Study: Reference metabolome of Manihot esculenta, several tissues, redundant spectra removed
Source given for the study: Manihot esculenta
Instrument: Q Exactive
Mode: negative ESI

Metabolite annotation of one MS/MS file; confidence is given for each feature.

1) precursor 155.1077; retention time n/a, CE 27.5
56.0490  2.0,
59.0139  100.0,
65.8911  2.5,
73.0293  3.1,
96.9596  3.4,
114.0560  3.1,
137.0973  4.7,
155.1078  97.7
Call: Composition C9H15O2-; not identified further.
Peak formulas, by exact mass: m/z 59.0139 C2H3O2- loss of C7H12; m/z 137.0973 C9H13O- loss of H2O; m/z 155.1078 precursor

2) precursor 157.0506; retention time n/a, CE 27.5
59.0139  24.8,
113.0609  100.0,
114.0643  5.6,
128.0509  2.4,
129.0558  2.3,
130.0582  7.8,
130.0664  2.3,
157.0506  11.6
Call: Likely formula C7H10O4 ([M-H]-, ion C7H9O4-).
Peak formulas, by exact mass: m/z 59.0139 C2H3O2- loss of C5H6O2; m/z 113.0609 C6H9O2- loss of CO2; m/z 157.0506 precursor

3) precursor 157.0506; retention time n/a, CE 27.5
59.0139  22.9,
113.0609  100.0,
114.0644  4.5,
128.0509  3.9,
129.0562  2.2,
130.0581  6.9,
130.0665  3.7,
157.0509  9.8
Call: Likely formula C7H10O4 ([M-H]-, ion C7H9O4-).
Peak formulas, by exact mass: m/z 59.0139 C2H3O2- loss of C5H6O2; m/z 113.0609 C6H9O2- loss of CO2; m/z 157.0509 precursor

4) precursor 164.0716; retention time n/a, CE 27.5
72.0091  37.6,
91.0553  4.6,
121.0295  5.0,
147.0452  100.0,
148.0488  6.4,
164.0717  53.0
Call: Putatively Phenylalanine (C9H11NO2, [M-H]-): NC(Cc1ccccc1)C(=O)O. (Organic acids and derivatives > Carboxylic acids and derivatives).
Peak formulas, by exact mass: m/z 72.0091 C2H2NO2- loss of C7H8; m/z 91.0553 C7H7- loss of C2H3NO2; m/z 121.0295 C7H5O2- loss of C2H5N; m/z 147.0452 C9H7O2- loss of NH3; m/z 164.0717 precursor

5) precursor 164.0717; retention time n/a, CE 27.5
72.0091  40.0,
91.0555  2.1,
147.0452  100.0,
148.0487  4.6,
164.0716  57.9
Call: C9H11NO2, seen as [M-H]-; assigned to Phenylalanine, NC(Cc1ccccc1)C(=O)O. Likely class: Carboxylic acids and derivatives.
Chance of each structure for C9H11NO2 [M-H]-: Phenylalanine, NC(Cc1ccccc1)C(=O)O 0.97; none of these 0.03
Peak formulas, by exact mass: m/z 72.0091 C2H2NO2- loss of C7H8; m/z 147.0452 C9H7O2- loss of NH3; m/z 164.0716 precursor

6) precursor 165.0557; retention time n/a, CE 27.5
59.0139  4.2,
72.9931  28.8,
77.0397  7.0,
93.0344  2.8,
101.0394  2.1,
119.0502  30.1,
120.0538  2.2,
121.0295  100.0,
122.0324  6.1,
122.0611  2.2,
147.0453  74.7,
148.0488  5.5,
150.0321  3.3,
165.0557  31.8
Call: Composition C9H9O3-; not identified further. Likely class: Phenylpropanoic acids.
Peak formulas, by exact mass: m/z 59.0139 C2H3O2- loss of C7H6O; m/z 72.9931 C2HO3- loss of C7H8; m/z 77.0397 C6H5- loss of C3H4O3; m/z 119.0502 C8H7O- loss of CH2O2; m/z 121.0295 C7H5O2- loss of C2H4O; m/z 147.0453 C9H7O2- loss of H2O; m/z 165.0557 precursor

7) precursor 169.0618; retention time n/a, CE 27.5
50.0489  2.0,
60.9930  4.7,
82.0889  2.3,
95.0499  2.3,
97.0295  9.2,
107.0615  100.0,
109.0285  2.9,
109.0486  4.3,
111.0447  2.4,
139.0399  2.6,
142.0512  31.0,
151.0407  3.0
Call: Likely formula C7H10N2O3 ([M-H]-, ion C7H9N2O3-).
Chance of each structure for C7H10N2O3 [M-H]-: 1-(cyanomethyl)-4-hydroxypyrrolidine-2-carboxylic acid, N#CCN1CC(O)CC1C(=O)O 0.41; 5-cyano-1-hydroxy-2-methylpyrrolidine-2-carboxylic acid, CC1(C(=O)O)CCC(C#N)N1O 0.04; 4-cyano-4-hydroxypiperidine-1-carboxylic acid, N#CC1(O)CCN(C(=O)O)CC1 0.04; none of these 0.51
Peak formulas, by exact mass: m/z 60.9930 CHO3- loss of C6H8N2; m/z 97.0295 C5H5O2- loss of C2H4N2O; m/z 107.0615 C6H7N2- loss of CH2O3; m/z 142.0512 C6H8NO3- loss of HCN

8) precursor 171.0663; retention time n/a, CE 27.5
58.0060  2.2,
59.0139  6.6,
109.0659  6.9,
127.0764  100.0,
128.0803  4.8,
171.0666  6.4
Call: Likely formula C8H12O4 ([M-H]-, ion C8H11O4-).
Chance of each structure for C8H12O4 [M-H]-: 1,2-Cyclohexanedicarboxylic acid, O=C(O)C1CCCCC1C(=O)O 0.11; none of these 0.89
Peak formulas, by exact mass: m/z 59.0139 C2H3O2- loss of C6H8O2; m/z 109.0659 C7H9O- loss of CH2O3; m/z 127.0764 C7H11O2- loss of CO2; m/z 171.0666 precursor

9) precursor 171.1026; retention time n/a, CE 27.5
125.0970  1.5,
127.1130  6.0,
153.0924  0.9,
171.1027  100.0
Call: Composition C9H15O3-; not identified further.
Peak formulas, by exact mass: m/z 125.0970 C8H13O- loss of CH2O2; m/z 127.1130 C8H15O- loss of CO2; m/z 153.0924 C9H13O2- loss of H2O; m/z 171.1027 precursor

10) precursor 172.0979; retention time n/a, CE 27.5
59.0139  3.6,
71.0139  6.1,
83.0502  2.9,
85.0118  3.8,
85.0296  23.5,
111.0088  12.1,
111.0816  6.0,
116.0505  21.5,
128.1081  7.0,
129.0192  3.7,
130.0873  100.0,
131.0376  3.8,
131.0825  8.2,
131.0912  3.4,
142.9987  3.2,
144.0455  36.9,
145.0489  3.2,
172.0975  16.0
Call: Composition C8H14NO3-; not identified further.
Peak formulas, by exact mass: m/z 71.0139 C3H3O2- loss of C5H11NO; m/z 85.0296 C4H5O2- loss of C4H9NO; m/z 111.0816 C7H11O- loss of CH3NO2; m/z 128.1081 C7H14NO- loss of CO2; m/z 130.0873 C6H12NO2- loss of C2H2O; m/z 172.0975 precursor

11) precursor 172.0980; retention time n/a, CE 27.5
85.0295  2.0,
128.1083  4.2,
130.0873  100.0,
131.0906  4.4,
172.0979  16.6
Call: Composition C8H14NO3-; not identified further.
Peak formulas, by exact mass: m/z 128.1083 C7H14NO- loss of CO2; m/z 130.0873 C6H12NO2- loss of C2H2O; m/z 172.0979 precursor

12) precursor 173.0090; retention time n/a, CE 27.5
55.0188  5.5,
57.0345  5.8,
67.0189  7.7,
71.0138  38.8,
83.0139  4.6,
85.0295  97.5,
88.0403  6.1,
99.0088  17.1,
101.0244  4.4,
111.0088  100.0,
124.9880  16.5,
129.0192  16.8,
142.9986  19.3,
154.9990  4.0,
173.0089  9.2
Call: Composition C6H5O6-; not identified further.
Peak formulas, by exact mass: m/z 55.0188 C3H3O- loss of C3H2O5; m/z 57.0345 C3H5O- loss of C3O5; m/z 67.0189 C4H3O- loss of C2H2O5; m/z 71.0138 C3H3O2- loss of C3H2O4; m/z 83.0139 C4H3O2- loss of C2H2O4; m/z 85.0295 C4H5O2- loss of C2O4; m/z 99.0088 C4H3O3- loss of C2H2O3; m/z 101.0244 C4H5O3- loss of C2O3; m/z 111.0088 C5H3O3- loss of CH2O3; m/z 129.0192 C5H5O4- loss of CO2; m/z 142.9986 C5H3O5- loss of CH2O; m/z 173.0089 precursor
